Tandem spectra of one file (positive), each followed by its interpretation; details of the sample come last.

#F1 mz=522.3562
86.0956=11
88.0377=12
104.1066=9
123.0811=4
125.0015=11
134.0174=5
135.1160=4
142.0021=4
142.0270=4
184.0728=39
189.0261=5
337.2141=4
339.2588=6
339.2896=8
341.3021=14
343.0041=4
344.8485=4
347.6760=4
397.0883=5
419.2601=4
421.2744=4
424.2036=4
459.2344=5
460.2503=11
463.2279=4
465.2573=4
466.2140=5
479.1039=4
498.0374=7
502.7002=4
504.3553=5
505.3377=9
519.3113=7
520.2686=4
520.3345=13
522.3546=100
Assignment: lysophosphatidylcholine; LPC 18:1; C26H52NO7P; [M+H]+. It comes off at 6.3 min.
Fragment ions: 86.0956: C5H12N+; 104.1066: C5H14NO+; 123.0811: C8H11O+; 135.1160: C10H15+; 142.0270: C2H9NO4P+; 184.0728: C5H15NO4P+; 337.2141: C16H34O5P+ (loss of C10H19NO2); 339.2896: C21H39O3+ (loss of C5H14NO4P); 421.2744: C24H40NO3P+•; 522.3546: C26H53NO7P+ precursor

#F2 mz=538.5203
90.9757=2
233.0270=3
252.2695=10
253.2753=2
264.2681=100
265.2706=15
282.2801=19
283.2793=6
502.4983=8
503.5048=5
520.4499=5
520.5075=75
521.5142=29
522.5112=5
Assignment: Head-group and chain ions give ceramide: Cer 18:1;O2/16:0, C34H67NO3, [M+H]+. It comes off at 9.8 min.
Fragment ions: 252.2695: C17H34N+; 264.2681: C18H34N+; 282.2801: C18H36NO+; 502.4983: C34H64NO+ (loss of 2 H2O); 520.5075: C34H66NO2+ (loss of H2O)

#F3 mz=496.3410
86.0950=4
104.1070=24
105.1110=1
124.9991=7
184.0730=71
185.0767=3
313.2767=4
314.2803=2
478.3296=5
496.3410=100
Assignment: Lipid: LPC 16:0 (C24H50NO7P, [M+H]+). It comes off at 6.1 min.
Fragment ions: 104.1070: C5H14NO+; 124.9991: C2H6O4P+; 184.0730: C5H15NO4P+; 478.3296: C24H49NO6P+ (loss of H2O); 496.3410: C24H51NO7P+ precursor

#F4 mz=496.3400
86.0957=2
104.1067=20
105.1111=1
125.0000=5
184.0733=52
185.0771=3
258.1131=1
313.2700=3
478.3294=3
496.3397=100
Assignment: [M+H]+ of LPC 16:0, C24H50NO7P (rule-based lipid annotation). It comes off at 6.1 min.
Fragment ions: 86.0957: C5H12N+; 104.1067: C5H14NO+; 125.0000: C2H6O4P+; 184.0733: C5H15NO4P+; 478.3294: C24H49NO6P+ (loss of H2O); 496.3397: C24H51NO7P+ precursor

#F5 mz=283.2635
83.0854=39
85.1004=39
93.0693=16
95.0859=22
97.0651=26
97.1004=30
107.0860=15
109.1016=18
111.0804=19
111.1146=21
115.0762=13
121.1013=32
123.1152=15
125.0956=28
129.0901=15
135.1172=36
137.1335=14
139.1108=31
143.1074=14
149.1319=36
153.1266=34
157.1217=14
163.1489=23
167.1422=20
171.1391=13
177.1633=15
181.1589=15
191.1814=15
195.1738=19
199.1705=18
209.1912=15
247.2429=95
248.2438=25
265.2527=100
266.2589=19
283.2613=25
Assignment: The ion is C18H35O2+. (p = 1.00). It comes off at 6.3 min.
Fragment ions: 83.0854: C6H11+; 85.1004: C6H13+ (loss of C12H22O2); 93.0693: C7H9+ (loss of C11H26O2); 95.0859: C7H11+ (loss of C11H24O2); 97.0651: C6H9O+ (loss of C12H26O); 97.1004: C7H13+ (loss of C11H22O2); 107.0860: C8H11+ (loss of C10H24O2); 109.1016: C8H13+ (loss of C10H22O2); 111.0804: C7H11O+ (loss of C11H24O); 115.0762: C6H11O2+ (loss of C12H24); 121.1013: C9H13+ (loss of C9H22O2); 125.0956: C8H13O+ (loss of C10H22O); 129.0901: C7H13O2+ (loss of C11H22); 135.1172: C10H15+ (loss of C8H20O2); 139.1108: C9H15O+ (loss of C9H20O); 143.1074: C8H15O2+ (loss of C10H20); 149.1319: C11H17+ (loss of C7H18O2); 153.1266: C10H17O+ (loss of C8H18O); 157.1217: C9H17O2+ (loss of C9H18); 167.1422: C11H19O+ (loss of C7H16O); 181.1589: C12H21O+ (loss of C6H14O); 195.1738: C13H23O+ (loss of C5H12O); 247.2429: C18H31+ (loss of 2 H2O); 265.2527: C18H33O+ (loss of H2O); 283.2613: C18H35O2+ precursor

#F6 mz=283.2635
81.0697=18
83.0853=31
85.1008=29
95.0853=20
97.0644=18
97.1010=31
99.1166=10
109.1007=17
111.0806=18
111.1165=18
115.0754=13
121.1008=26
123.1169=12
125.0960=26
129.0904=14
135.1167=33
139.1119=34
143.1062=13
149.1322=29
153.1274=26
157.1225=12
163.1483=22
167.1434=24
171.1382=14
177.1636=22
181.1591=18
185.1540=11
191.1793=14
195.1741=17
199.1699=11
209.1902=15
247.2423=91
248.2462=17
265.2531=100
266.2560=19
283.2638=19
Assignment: The ion is C18H35O2+. (p = 1.00). It comes off at 6.3 min.
Fragment ions: 81.0697: C6H9+; 83.0853: C6H11+; 85.1008: C6H13+ (loss of C12H22O2); 95.0853: C7H11+ (loss of C11H24O2); 97.0644: C6H9O+ (loss of C12H26O); 97.1010: C7H13+ (loss of C11H22O2); 99.1166: C7H15+ (loss of C11H20O2); 109.1007: C8H13+ (loss of C10H22O2); 111.0806: C7H11O+ (loss of C11H24O); 111.1165: C8H15+ (loss of C10H20O2); 115.0754: C6H11O2+ (loss of C12H24); 121.1008: C9H13+ (loss of C9H22O2); 123.1169: C9H15+ (loss of C9H20O2); 125.0960: C8H13O+ (loss of C10H22O); 129.0904: C7H13O2+ (loss of C11H22); 135.1167: C10H15+ (loss of C8H20O2); 139.1119: C9H15O+ (loss of C9H20O); 143.1062: C8H15O2+ (loss of C10H20); 149.1322: C11H17+ (loss of C7H18O2); 153.1274: C10H17O+ (loss of C8H18O); 157.1225: C9H17O2+ (loss of C9H18); 167.1434: C11H19O+ (loss of C7H16O); 171.1382: C10H19O2+ (loss of C8H16); 181.1591: C12H21O+ (loss of C6H14O); 185.1540: C11H21O2+ (loss of C7H14); 195.1741: C13H23O+ (loss of C5H12O); 199.1699: C12H23O2+ (loss of C6H12); 209.1902: C14H25O+ (loss of C4H10O); 247.2423: C18H31+ (loss of 2 H2O); 265.2531: C18H33O+ (loss of H2O); 283.2638: C18H35O2+ precursor

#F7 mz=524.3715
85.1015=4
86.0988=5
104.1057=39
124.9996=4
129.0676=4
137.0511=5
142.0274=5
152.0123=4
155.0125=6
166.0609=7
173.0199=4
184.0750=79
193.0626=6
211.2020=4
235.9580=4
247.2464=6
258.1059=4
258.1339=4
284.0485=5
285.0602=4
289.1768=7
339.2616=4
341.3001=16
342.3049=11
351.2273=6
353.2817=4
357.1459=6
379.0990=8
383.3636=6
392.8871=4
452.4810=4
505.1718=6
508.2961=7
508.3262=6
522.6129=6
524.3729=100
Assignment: The ion is C26H55NO7P+. Likely class: Glycerophospholipids. (p = 1.00). It comes off at 7.0 min.
Fragment ions: 85.1015: C6H13+; 124.9996: C2H6O4P+; 173.0199: C3H10O6P+; 184.0750: C12H10NO+; 193.0626: C7H14O4P+; 353.2817: C18H42O4P+ (loss of C8H13NO3); 524.3729: C26H55NO7P+ precursor

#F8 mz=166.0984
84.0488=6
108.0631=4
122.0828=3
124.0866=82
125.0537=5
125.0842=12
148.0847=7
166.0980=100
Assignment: C8H12N3O+; most likely C8H11N3O as [M+H]+. No structure assigned. Likely class: Organonitrogen compounds. (p = 0.95). It comes off at 8.0 min.
Chance of each structure for C8H11N3O [M+H]+: N-(4,6-dimethylpyrimidin-2-yl)acetamide, CC(=O)Nc1nc(C)cc(C)n1: 0.05; N-(2,5-dimethylpyrimidin-4-yl)acetamide, CC(=O)Nc1nc(C)ncc1C (in silico): 0.05; not listed: 0.90
Fragment ions: 124.0866: C6H10N3+ (loss of C2H2O); 166.0980: C8H12N3O+ precursor

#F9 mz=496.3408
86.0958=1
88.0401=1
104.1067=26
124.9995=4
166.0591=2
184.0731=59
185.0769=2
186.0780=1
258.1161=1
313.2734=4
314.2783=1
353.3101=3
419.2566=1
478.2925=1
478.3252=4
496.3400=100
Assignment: LPC 16:0, C24H50NO7P, [M+H]+; lysophosphatidylcholine by its class-specific fragments. It comes off at 6.1 min.
Fragment ions: 104.1067: C5H14NO+; 124.9995: C2H6O4P+; 184.0731: C5H15NO4P+; 313.2734: C19H37O3+ (loss of C5H14NO4P); 496.3400: C24H51NO7P+ precursor

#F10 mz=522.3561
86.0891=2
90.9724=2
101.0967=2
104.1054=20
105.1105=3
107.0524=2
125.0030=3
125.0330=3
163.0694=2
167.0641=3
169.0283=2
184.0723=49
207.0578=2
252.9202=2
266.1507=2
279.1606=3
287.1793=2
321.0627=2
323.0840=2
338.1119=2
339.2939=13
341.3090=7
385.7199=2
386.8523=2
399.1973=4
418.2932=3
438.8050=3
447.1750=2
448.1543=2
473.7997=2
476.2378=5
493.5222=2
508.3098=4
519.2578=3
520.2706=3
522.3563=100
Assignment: The ion is C26H53NO7P+. Likely class: Glycerophospholipids. (p = 0.99). It comes off at 6.3 min.
Fragment ions: 101.0967: C6H13O+; 184.0723: C5H15NO4P+; 266.1507: C11H25NO4P+; 287.1793: C22H23+; 341.3090: C24H39N+•; 418.2932: C25H40NO4+ (loss of CH13O3P); 522.3563: C26H53NO7P+ precursor

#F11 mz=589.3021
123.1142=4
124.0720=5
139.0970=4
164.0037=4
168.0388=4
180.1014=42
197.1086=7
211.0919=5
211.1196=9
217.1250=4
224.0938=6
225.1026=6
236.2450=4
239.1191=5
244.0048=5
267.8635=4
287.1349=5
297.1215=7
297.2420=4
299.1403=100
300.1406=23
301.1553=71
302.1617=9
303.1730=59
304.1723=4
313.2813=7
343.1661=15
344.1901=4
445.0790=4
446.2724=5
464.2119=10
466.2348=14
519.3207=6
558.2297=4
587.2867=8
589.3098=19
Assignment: C33H41N4O6+; most likely C33H40N4O6 as [M+H]+. No structure assigned. Likely class: Tetrapyrroles and derivatives. (p = 0.95). It comes off at 6.2 min.
Chance of each structure for C33H40N4O6 [M+H]+: C=CC1=C(C)C(Cc2[nH]c(Cc3[nH]c(CC4NC(=O)C(C)=C4C=C)c(C)c3CCC(=O)O)c(CCC(=O)O)c2C)NC1=O: 0.30; not listed: 0.70
Fragment ions: 180.1014: C10H14NO2+; 211.0919: C6H15N2O6+; 211.1196: C9H15N4O2+; 225.1026: C14H13N2O+; 287.1349: C11H19N4O5+; 297.2420: C18H33O3+; 299.1403: C20H17N3+•; 301.1553: C17H21N2O3+; 343.1661: C19H23N2O4+

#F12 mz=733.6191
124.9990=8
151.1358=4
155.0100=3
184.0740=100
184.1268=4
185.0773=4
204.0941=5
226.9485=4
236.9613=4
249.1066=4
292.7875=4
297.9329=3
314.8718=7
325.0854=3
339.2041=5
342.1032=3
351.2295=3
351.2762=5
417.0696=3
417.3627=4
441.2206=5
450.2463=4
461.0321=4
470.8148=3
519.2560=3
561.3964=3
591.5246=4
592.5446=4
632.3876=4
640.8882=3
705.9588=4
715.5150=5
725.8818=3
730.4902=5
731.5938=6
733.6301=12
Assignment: [M+H]+ of SM 36:0;O2, C41H85N2O6P (rule-based lipid annotation). Sum composition; the individual chains are not resolved. It comes off at 6.9 min.
Fragment ions: 184.0740: C5H15NO4P+; 339.2041: C14H32N2O5P+; 351.2762: C17H40N2O3P+; 592.5446: C34H75NO4P+ (loss of C7H11NO2); 733.6301: C41H86N2O6P+ precursor

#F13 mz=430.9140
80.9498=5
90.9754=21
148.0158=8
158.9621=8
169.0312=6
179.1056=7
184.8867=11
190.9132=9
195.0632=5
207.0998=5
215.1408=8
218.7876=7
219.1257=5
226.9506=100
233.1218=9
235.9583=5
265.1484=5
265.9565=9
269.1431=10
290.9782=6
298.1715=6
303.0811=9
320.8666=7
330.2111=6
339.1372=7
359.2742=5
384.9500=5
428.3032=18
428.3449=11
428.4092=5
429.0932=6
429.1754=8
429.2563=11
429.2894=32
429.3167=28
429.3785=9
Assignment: Not annotated. It comes off at 9.4 min.

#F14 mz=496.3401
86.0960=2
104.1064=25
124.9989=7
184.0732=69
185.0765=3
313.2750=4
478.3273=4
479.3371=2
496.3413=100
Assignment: [M+H]+ of LPC 16:0, C24H50NO7P (rule-based lipid annotation). It comes off at 6.1 min.
Fragment ions: 104.1064: C5H14NO+; 124.9989: C2H6O4P+; 184.0732: C5H15NO4P+; 478.3273: C24H49NO6P+ (loss of H2O); 496.3413: C24H51NO7P+ precursor

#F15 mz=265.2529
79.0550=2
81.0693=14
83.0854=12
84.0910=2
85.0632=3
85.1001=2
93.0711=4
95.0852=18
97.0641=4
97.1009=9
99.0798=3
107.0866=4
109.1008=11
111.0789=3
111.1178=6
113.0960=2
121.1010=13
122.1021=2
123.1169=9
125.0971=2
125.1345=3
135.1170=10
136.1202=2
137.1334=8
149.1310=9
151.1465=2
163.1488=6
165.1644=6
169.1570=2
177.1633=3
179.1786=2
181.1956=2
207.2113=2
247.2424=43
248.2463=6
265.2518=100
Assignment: The ion is C18H33O+. Likely class: Fatty Acyls. (p = 1.00). It comes off at 6.3 min.
Fragment ions: 81.0693: C6H9+ (loss of C12H24O); 83.0854: C6H11+ (loss of C12H22O); 95.0852: C7H11+ (loss of C11H22O); 97.0641: C6H9O+ (loss of C12H24); 97.1009: C7H13+ (loss of C11H20O); 99.0798: C6H11O+ (loss of C12H22); 109.1008: C8H13+ (loss of C10H20O); 113.0960: C7H13O+ (loss of C11H20); 121.1010: C9H13+ (loss of C9H20O); 123.1169: C9H15+ (loss of C9H18O); 135.1170: C10H15+ (loss of C8H18O); 163.1488: C12H19+ (loss of C6H14O); 165.1644: C12H21+ (loss of C6H12O); 177.1633: C13H21+ (loss of C5H12O); 179.1786: C13H23+ (loss of C5H10O); 181.1956: C13H25+ (loss of C5H8O); 247.2424: C18H31+ (loss of H2O); 265.2518: C18H33O+ precursor

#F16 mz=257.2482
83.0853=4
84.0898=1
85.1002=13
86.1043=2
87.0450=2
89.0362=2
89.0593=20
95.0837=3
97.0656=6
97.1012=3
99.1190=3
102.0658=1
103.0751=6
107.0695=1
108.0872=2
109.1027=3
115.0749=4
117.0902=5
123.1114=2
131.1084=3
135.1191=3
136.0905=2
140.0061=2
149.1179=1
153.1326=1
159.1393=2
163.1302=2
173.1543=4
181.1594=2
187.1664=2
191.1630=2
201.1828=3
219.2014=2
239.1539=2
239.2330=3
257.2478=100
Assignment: The ion is C16H33O2+. Likely class: Fatty Acyls. (p = 0.99). It comes off at 7.5 min.
Chance of each structure for C16H32O2 [M+H]+: Methyl pentadecanoate, CCCCCCCCCCCCCCC(=O)OC: 0.15; Palmitic acid, CCCCCCCCCCCCCCCC(=O)O: 0.08; Ethyl myristate, CCCCCCCCCCCCCC(=O)OCC: 0.04; not listed: 0.73
Fragment ions: 83.0853: C6H11+ (loss of C10H22O2); 85.1002: C6H13+ (loss of C10H20O2); 97.0656: C6H9O+ (loss of C10H24O); 97.1012: C7H13+ (loss of C9H20O2); 103.0751: C5H11O2+ (loss of C11H22); 115.0749: C6H11O2+ (loss of C10H22); 117.0902: C6H13O2+ (loss of C10H20); 173.1543: C10H21O2+ (loss of C6H12); 257.2478: C16H33O2+ precursor

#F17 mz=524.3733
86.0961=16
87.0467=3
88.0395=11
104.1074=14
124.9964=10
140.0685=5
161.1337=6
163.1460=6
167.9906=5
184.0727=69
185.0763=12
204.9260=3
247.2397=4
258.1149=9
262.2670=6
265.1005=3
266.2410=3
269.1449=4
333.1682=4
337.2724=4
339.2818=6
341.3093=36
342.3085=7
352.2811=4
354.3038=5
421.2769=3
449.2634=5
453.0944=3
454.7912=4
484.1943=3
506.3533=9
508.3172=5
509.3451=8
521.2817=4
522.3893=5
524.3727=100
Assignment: [M+H]+ of LPC 18:0, C26H54NO7P (rule-based lipid annotation). Branching and the place of the chain on the backbone are not determined. It comes off at 7.0 min.
Fragment ions: 86.0961: C5H12N+; 88.0395: C3H6NO2+; 104.1074: C5H14NO+; 184.0727: C5H15NO4P+; 524.3727: C26H55NO7P+ precursor

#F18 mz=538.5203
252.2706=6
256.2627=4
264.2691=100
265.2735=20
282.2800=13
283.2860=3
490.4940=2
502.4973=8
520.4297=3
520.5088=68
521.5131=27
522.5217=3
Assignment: Fragments are those of a ceramide. Mass fits Cer 18:1;O2/16:0, C34H67NO3, as [M+H]+. Double-bond positions are not determined. It comes off at 9.8 min.
Fragment ions: 264.2691: C18H34N+; 282.2800: C18H36NO+; 502.4973: C34H64NO+ (loss of 2 H2O); 520.5088: C34H66NO2+ (loss of H2O)

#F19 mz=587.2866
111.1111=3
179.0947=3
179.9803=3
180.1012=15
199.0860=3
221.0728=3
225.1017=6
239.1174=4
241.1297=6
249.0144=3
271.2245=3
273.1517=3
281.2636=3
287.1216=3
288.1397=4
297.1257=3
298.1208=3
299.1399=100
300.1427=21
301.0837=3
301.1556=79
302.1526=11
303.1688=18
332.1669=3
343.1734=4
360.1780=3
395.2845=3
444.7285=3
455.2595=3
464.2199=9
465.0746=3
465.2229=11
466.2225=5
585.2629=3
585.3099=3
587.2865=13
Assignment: C33H39N4O6+; most likely C33H38N4O6 as [M+H]+. No structure assigned. Likely class: Tetrapyrroles and derivatives. (p = 0.93). It comes off at 6.0 min.
Chance of each structure for C33H38N4O6 [M+H]+: C=CC1=C(C)C(=Cc2[nH]c(Cc3[nH]c(CC4NC(=O)C(C)=C4C=C)c(C)c3CCC(=O)O)c(CCC(=O)O)c2C)NC1=O: 0.30; not listed: 0.70
Fragment ions: 180.1012: C10H14NO2+; 225.1017: C14H13N2O+; 239.1174: C15H15N2O+; 241.1297: C10H17N4O3+; 299.1399: C17H19N2O3+; 301.1556: C17H21N2O3+; 466.2225: C27H32NO6+ (loss of C6H7N3); 587.2865: C33H39N4O6+ precursor

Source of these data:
Organism or sample type: Homo sapiens
Mass spectrometer: impact
Study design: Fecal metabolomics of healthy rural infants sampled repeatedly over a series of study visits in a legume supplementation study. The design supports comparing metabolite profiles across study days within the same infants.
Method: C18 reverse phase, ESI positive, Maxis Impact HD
Material: feces
Time: day 0
Extract: ethanol-water (9:1)
Clinical group: healthy
Study: Malawi Legume Study
Tags: Stool, metabolomics
